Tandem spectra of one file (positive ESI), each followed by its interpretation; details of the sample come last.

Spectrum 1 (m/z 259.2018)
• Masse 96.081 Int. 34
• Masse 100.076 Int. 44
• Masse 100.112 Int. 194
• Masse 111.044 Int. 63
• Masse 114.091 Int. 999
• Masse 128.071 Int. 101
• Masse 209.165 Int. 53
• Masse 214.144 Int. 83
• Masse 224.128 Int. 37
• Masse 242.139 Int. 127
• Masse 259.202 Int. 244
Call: Likely formula C13H26N2O3 ([M+H]+, ion C13H27N2O3+). Confidence 0.98. RT 2.9 min.
Fragment ions: m/z 100.076 C5H10NO+ | m/z 100.112 C6H14N+ | m/z 111.044 C6H7O2+ | m/z 114.091 C6H12NO+ | m/z 128.071 C6H10NO2+ | m/z 209.165 C12H21N2O+ (CH6O2 lost) | m/z 214.144 C11H20NO3+ (C2H7N lost) | m/z 259.202 precursor

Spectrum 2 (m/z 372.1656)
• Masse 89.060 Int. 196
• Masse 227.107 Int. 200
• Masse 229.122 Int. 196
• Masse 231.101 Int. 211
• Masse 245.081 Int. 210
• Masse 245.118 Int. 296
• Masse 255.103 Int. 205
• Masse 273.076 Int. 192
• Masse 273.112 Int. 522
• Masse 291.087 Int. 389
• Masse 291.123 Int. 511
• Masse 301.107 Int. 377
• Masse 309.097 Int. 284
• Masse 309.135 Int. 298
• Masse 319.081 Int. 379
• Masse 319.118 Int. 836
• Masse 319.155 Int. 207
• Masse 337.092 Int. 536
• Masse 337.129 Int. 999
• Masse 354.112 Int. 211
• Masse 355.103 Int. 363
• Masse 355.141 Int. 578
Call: Likely formula C17H22O8 ([M+NH4]+, ion C17H26NO8+). Confidence 0.98. RT 2.9 min.
Fragment ions: m/z 89.060 C4H9O2+ | m/z 227.107 C15H15O2+ | m/z 229.122 C15H17O2+ | m/z 231.101 C14H15O3+ | m/z 245.081 C14H13O4+ | m/z 245.118 C15H17O3+ | m/z 255.103 C16H15O3+ | m/z 273.076 C15H13O5+ (C2H13NO3 lost) | m/z 273.112 C16H17O4+ (CH9NO4 lost) | m/z 291.087 C15H15O6+ (C2H11NO2 lost) | m/z 291.123 C16H19O5+ (CH7NO3 lost) | m/z 301.107 C17H17O5+ (H9NO3 lost) | m/z 309.097 C15H17O7+ (C2H9NO lost) | m/z 309.135 C16H21O6+ (CH5NO2 lost) | m/z 319.118 C17H19O6+ (2 H2O + NH3 lost) | m/z 337.129 C17H21O7+ (H2O + NH3 lost)

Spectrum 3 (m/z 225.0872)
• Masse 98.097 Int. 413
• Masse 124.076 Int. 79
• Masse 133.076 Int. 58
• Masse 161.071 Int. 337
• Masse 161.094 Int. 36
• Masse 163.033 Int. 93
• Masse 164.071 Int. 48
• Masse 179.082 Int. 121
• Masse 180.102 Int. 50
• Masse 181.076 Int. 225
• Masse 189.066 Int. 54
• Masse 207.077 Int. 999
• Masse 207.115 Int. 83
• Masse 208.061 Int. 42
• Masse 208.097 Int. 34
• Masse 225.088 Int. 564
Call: Likely formula C10H12N2O4 ([M+H]+, ion C10H13N2O4+). Confidence 0.90. RT 3.0 min.
Fragment ions: m/z 124.076 C7H10NO+ | m/z 133.076 C8H9N2+ (C2H4O4 lost) | m/z 161.071 C9H9N2O+ (CH2O2 + H2O lost) | m/z 164.071 C9H10NO2+ (CH3NO2 lost) | m/z 179.082 C9H11N2O2+ (CH2O2 lost) | m/z 189.066 C10H9N2O2+ (2 H2O lost) | m/z 207.077 C10H11N2O3+ (H2O lost) | m/z 208.061 C10H10NO4+ (NH3 lost) | m/z 225.088 precursor

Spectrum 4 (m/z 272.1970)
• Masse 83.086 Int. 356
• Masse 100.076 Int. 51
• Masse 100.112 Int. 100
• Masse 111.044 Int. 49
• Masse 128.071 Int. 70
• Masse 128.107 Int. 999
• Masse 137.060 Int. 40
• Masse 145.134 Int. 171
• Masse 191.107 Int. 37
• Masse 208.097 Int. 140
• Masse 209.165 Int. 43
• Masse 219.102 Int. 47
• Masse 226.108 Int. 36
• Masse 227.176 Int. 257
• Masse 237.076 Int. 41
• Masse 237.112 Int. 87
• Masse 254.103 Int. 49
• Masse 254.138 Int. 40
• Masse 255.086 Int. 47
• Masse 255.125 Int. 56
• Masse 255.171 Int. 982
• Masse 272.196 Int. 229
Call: The ion is C13H26N3O3+. Confidence 0.97. RT 3.0 min.
Fragment ions: m/z 83.086 C6H11+ | m/z 100.076 C5H10NO+ | m/z 100.112 C6H14N+ | m/z 111.044 C6H7O2+ | m/z 128.071 C6H10NO2+ | m/z 128.107 C7H14NO+ | m/z 137.060 C8H9O2+ | m/z 145.134 C7H17N2O+ | m/z 209.165 C12H21N2O+ (CH5NO2 lost) | m/z 227.176 C12H23N2O2+ (CH3NO lost) | m/z 255.171 C13H23N2O3+ (NH3 lost) | m/z 272.196 precursor

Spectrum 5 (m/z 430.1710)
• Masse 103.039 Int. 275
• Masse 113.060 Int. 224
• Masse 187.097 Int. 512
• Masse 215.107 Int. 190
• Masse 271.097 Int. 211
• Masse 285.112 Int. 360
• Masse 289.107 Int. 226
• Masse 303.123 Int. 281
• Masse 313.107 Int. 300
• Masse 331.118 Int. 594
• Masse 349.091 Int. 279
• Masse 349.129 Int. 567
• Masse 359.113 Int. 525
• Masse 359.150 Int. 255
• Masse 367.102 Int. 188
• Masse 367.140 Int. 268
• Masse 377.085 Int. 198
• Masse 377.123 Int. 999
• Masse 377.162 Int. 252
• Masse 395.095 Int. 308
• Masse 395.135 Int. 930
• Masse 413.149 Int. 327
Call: Likely formula C19H24O10 ([M+NH4]+, ion C19H28NO10+). Confidence 0.97. RT 3.1 min.
Fragment ions: m/z 103.039 C4H7O3+ | m/z 113.060 C6H9O2+ | m/z 187.097 C9H15O4+ | m/z 215.107 C14H15O2+ | m/z 271.097 C16H15O4+ | m/z 285.112 C17H17O4+ | m/z 289.107 C16H17O5+ | m/z 303.123 C17H19O5+ | m/z 313.107 C18H17O5+ | m/z 331.118 C18H19O6+ (CH9NO4 lost) | m/z 349.091 C17H17O8+ (C2H11NO2 lost) | m/z 349.129 C18H21O7+ (CH7NO3 lost) | m/z 359.113 C19H19O7+ (H9NO3 lost) | m/z 367.102 C17H19O9+ (C2H9NO lost) | m/z 367.140 C18H23O8+ (CH5NO2 lost) | m/z 377.123 C19H21O8+ (2 H2O + NH3 lost) | m/z 395.135 C19H23O9+ (H2O + NH3 lost)

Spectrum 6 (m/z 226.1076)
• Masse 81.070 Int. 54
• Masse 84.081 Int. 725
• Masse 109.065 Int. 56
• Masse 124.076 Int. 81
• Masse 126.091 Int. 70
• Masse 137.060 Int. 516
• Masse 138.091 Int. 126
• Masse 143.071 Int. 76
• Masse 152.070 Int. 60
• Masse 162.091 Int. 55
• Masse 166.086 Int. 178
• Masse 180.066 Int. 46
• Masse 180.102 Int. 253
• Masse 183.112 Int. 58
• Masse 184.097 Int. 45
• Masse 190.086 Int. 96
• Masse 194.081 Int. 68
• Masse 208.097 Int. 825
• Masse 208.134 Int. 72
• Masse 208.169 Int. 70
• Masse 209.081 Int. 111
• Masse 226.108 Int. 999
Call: Likely formula C11H15NO4 ([M+H]+, ion C11H16NO4+). Confidence 0.87. RT 3.1 min.
Fragment ions: m/z 81.070 C6H9+ | m/z 84.081 C5H10N+ | m/z 109.065 C7H9O+ | m/z 124.076 C7H10NO+ | m/z 126.091 C7H12NO+ | m/z 137.060 C8H9O2+ (C3H7NO2 lost) | m/z 138.091 C8H12NO+ (C3H4O3 lost) | m/z 143.071 C7H11O3+ (C4H5NO lost) | m/z 152.070 C8H10NO2+ (C3H6O2 lost) | m/z 162.091 C10H12NO+ (CH2O2 + H2O lost) | m/z 166.086 C9H12NO2+ (C2H4O2 lost) | m/z 180.066 C9H10NO3+ (C2H6O lost) | m/z 180.102 C10H14NO2+ (CH2O2 lost) | m/z 184.097 C9H14NO3+ (C2H2O lost) | m/z 190.086 C11H12NO2+ (2 H2O lost) | m/z 194.081 C10H12NO3+ (CH4O lost) | m/z 208.097 C11H14NO3+ (H2O lost) | m/z 209.081 C11H13O4+ (NH3 lost) | m/z 226.108 precursor

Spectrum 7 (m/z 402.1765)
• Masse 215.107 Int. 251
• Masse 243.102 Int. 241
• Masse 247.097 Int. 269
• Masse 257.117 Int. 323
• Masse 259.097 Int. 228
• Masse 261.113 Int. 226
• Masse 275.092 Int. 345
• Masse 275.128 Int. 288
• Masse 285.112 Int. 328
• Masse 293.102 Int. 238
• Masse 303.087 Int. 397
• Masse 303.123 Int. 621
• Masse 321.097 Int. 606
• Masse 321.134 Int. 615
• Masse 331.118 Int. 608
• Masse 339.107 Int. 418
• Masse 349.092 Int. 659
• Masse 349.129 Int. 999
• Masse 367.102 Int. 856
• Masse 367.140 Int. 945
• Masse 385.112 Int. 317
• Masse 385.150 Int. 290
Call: Likely formula C18H24O9 ([M+NH4]+, ion C18H28NO9+). Confidence 0.97. RT 3.1 min.
Fragment ions: m/z 215.107 C14H15O2+ | m/z 243.102 C15H15O3+ | m/z 257.117 C16H17O3+ | m/z 259.097 C15H15O4+ | m/z 261.113 C15H17O4+ | m/z 275.092 C15H15O5+ | m/z 275.128 C16H19O4+ | m/z 285.112 C17H17O4+ | m/z 293.102 C15H17O6+ | m/z 303.087 C16H15O6+ (C2H13NO3 lost) | m/z 303.123 C17H19O5+ (CH9NO4 lost) | m/z 321.097 C16H17O7+ (C2H11NO2 lost) | m/z 321.134 C17H21O6+ (CH7NO3 lost) | m/z 331.118 C18H19O6+ (H9NO3 lost) | m/z 339.107 C16H19O8+ (C2H9NO lost) | m/z 349.129 C18H21O7+ (2 H2O + NH3 lost) | m/z 367.140 C18H23O8+ (H2O + NH3 lost) | m/z 385.150 C18H25O9+ (NH3 lost)

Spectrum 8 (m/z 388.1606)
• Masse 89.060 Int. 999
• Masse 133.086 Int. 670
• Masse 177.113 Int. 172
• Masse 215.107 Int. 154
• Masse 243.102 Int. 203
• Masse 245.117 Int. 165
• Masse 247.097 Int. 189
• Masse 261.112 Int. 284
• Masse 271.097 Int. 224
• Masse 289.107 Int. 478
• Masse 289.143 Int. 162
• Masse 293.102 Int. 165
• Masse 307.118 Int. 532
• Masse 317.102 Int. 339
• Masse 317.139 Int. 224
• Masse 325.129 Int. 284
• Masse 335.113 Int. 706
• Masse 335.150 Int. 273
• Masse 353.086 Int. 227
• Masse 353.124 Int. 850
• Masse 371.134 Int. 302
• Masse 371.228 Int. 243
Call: Likely formula C17H22O9 ([M+NH4]+, ion C17H26NO9+). Confidence 0.99. RT 3.1 min.
Fragment ions: m/z 89.060 C4H9O2+ | m/z 177.113 C8H17O4+ | m/z 215.107 C14H15O2+ | m/z 243.102 C15H15O3+ | m/z 245.117 C15H17O3+ | m/z 247.097 C14H15O4+ | m/z 261.112 C15H17O4+ | m/z 271.097 C16H15O4+ | m/z 289.107 C16H17O5+ (CH9NO4 lost) | m/z 293.102 C15H17O6+ (C2H9NO3 lost) | m/z 307.118 C16H19O6+ (CH7NO3 lost) | m/z 317.102 C17H17O6+ (H9NO3 lost) | m/z 325.129 C16H21O7+ (CH5NO2 lost) | m/z 335.113 C17H19O7+ (2 H2O + NH3 lost) | m/z 353.124 C17H21O8+ (H2O + NH3 lost) | m/z 371.134 C17H23O9+ (NH3 lost)

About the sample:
Source given for the study: Ocean Environmental Samples
Acquired on: Q Exactive
Method: Q Exactive
Dataset: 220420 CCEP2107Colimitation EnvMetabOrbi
Tags: Ocean
Accession: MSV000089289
